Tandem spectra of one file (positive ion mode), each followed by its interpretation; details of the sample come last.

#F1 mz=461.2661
strong (>30%): 95.0854 [C7H11+] 109.1012 [C8H13+] 121.1012 [C9H13+] 126.0220 [C2H8NO3S+] 159.1167 [C12H15+] 337.2518 [C16H37N2O3S+] 398.2357 [C21H36NO4S+] 399.2398
medium (5-30%): 81.0700 [C6H9+] 93.0699 [C7H9+] 105.0699 [C8H9+] 107.0856 [C8H11+] 119.0856 [C9H11+] 123.1170 [C9H15+] 133.1011 [C10H13+] 135.1172 [C10H15+] 145.1012 [C11H13+] 147.1169 [C11H15+] 149.1325 [C11H17+] 157.1012 [C12H13+] 161.1324 [C12H17+] 185.1354 [C11H21S+] 191.1426 [C13H19O+] 199.1488 [C15H19+] 208.0639 [C7H14NO4S+] 209.1327 213.1637 [C16H21+] 227.1432 [C16H19O+] 253.1954 [C19H25+] 264.1254 [C11H22NO4S+] 273.2206 [C19H29O+] 301.2152 [C20H29O2+] 316.1564 [C15H26NO4S+] 319.2416 [C16H35N2O2S+] 426.2302 [C22H36NO5S+] 444.2483
Assignment: Tentative composition C22H41N2O6S+. This ion alone may not settle the call. (p = 0.65). Eluted at 235 s.

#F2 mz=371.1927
strong (>30%): 70.0653 [C4H8N+] 72.0810 [C4H10N+] 86.0964 [C5H12N+] 87.0553 [C3H7N2O+] 114.0914 [C6H12NO+] 116.0706 [C5H10NO2+] 196.0606 [C9H10NO4+]
medium (5-30%): 74.0602 [C3H8NO+] 84.0444 [C4H6NO+] 84.0809 [C5H10N+] 101.0721 [C4H9N2O+] 102.0549 [C4H8NO2+] 110.0712 [C5H8N3+] 129.1023 [C6H13N2O+] 136.0775 142.0863 [C7H12NO2+] 143.1180 [C7H15N2O+] 157.1335 [C8H17N2O+] 171.0763 [C7H11N2O3+] 171.1153 175.1197 [C6H15N4O2+] 185.0922 [C8H13N2O3+] 185.1286 [C9H17N2O2+] 189.1264 195.0765 [C9H11N2O3+] 199.1807 [C11H23N2O+] 203.1388 [C9H19N2O3+] 212.1034 [C9H14N3O3+] 213.0872 [C9H13N2O4+] 215.1422 229.1583 230.1134 [C9H16N3O4+] 256.1292 [C11H18N3O4+] 354.1663 [C16H24N3O6+]
weak (<5%): 130.0881 147.0785
Assignment: C16H27N4O6+; most likely C16H26N4O6 as [M+H]+. No structure assigned. (p = 1.00). Eluted at 102 s.

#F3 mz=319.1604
strong (>30%): 86.0965 [C5H12N+] 159.0915 [C10H11N2+] 257.1648 [C16H21N2O+] 301.1532 [C18H19F2N2+] 319.1640 [precursor]
medium (5-30%): 70.0654 [C4H8N+] 72.0809 [C4H10N+] 84.0816 [C5H10N+] 107.0857 120.0809 123.0440 124.0759 [C7H10NO+] 126.0221 130.0652 132.0809 136.0758 [C8H10NO+] 144.0808 [C10H10N+] 150.0912 [C9H12NO+] 160.0953 161.0987 164.0702 166.0862 170.0601 [C11H8NO+] 178.0864 194.0817 195.0892 196.0969 216.1385 [C14H18NO+] 246.1357 247.1431 258.1676 283.1474 285.1890 301.1209 302.1592 303.1933
Assignment: Ion C18H21F2N2O+; neutral C18H20F2N2O, RDBE 9; structure open. Eluted at 159 s.

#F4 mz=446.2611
strong (>30%): 72.0810 [C4H10N+] 86.0964 [C5H12N+]
medium (5-30%): 56.0503 [C3H6N+] 70.0653 [C4H8N+] 74.0602 [C3H8NO+] 84.0443 [C4H6NO+] 84.0808 [C5H10N+] 101.0719 [C4H9N2O+] 102.0549 [C4H8NO2+] 118.0876 129.1024 [C6H13N2O+] 130.0880 132.1033 136.0775 159.1145 164.1071 [C10H14NO+] 169.0992 173.1284 [C8H17N2O2+] 183.1153 187.1077 [C8H15N2O3+] 187.1472 [C14H19+] 199.1836 201.1236 [C9H17N2O3+] 214.1185 [C9H16N3O3+] 215.1053 215.1390 [C10H19N2O3+] 216.0975 [C8H14N3O4+] 217.0846 219.1336 [C9H19N2O4+] 228.1378 [C15H18NO+] 229.1180 [C10H17N2O4+] 233.1527 [C15H21O2+] 247.1291 [C10H19N2O5+] 277.1902 [C16H25N2O2+] 329.1869 394.2399
Assignment: C19H36N5O7+; most likely C19H35N5O7 as [M+H]+. No structure assigned. (p = 0.92). Eluted at 100 s.

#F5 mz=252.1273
strong (>30%): 57.0703 [C4H9+] 81.0701 [C6H9+] 95.0855 [C7H11+] 107.0866 [C8H11+] 126.0221 [C2H8NO3S+] 178.0554
medium (5-30%): 56.9655 67.0548 [C5H7+] 69.0702 [C5H9+] 71.0863 [C5H11+] 79.0549 [C6H7+] 84.0814 [C5H10N+] 93.0704 [C7H9+] 97.0653 [C6H9O+] 104.1078 [C5H14NO+] 105.0704 [C8H9+] 109.1023 [C8H13+] 113.9650 119.0867 121.1023 [C9H13+] 123.1175 [C9H15+] 133.1024 143.0870 145.1022 147.1186 159.1179 161.0970 169.1026 171.1192 189.1300 195.1197 209.1352 217.1238 226.0867 235.1349 235.1715
Assignment: C10H22NO4S+; most likely C10H21NO4S as [M+H]+. No structure assigned. (p = 0.94). Eluted at 182 s.

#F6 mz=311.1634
strong (>30%): 311.1631 [precursor]
medium (5-30%): 81.0700 [C6H9+] 93.0698 [C7H9+] 95.0854 [C7H11+] 105.0697 [C8H9+] 107.0855 [C8H11+] 109.0647 [C7H9O+] 119.0857 [C9H11+] 131.0857 [C10H11+] 135.0806 [C9H11O+] 145.0648 [C10H9O+] 145.1013 [C11H13+] 147.0806 [C10H11O+] 153.0910 [C9H13O2+] 157.1011 [C12H13+] 159.1167 [C12H15+] 185.0960 [C13H13O+] 194.0635 195.1170 [C15H15+] 197.1325 [C15H17+] 207.1171 [C16H15+] 211.1118 [C15H15O+] 213.1637 [C16H21+] 223.1481 [C17H19+] 225.1268 [C16H17O+] 231.1738 237.1631 [C18H21+] 247.1490 [C19H19+] 249.1884 250.1346 [C18H18O+•] 251.1395 265.1583 [C19H21O+] 267.1737 [C19H23O+] 268.1454 [C18H20O2+•]
weak (<5%): 161.0960 [C11H13O+] 173.0959 [C12H13O+]
Assignment: Level 4: C20H23O3+. Eluted at 190 s.

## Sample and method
Organism or sample type: Mus musculus
Instrument: Q-Exactive
Preparation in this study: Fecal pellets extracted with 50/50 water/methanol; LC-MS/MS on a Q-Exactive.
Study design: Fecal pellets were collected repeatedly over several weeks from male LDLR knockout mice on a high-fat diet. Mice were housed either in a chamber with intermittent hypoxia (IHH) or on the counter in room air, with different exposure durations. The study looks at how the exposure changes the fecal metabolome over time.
Treatment: intermittent hypoxia (IHH)
Time: collection 9
Medium: high-fat diet
Cage: 1
Latitude and longitude as deposited: 32.84 N, 117.26 W
Dose: 8 weeks
Material: feces
Extract: 50/50 water/methanol
Setting: In chamber
Genotype: LDLR knockout
Data set: Mouse Fecal Metabolites
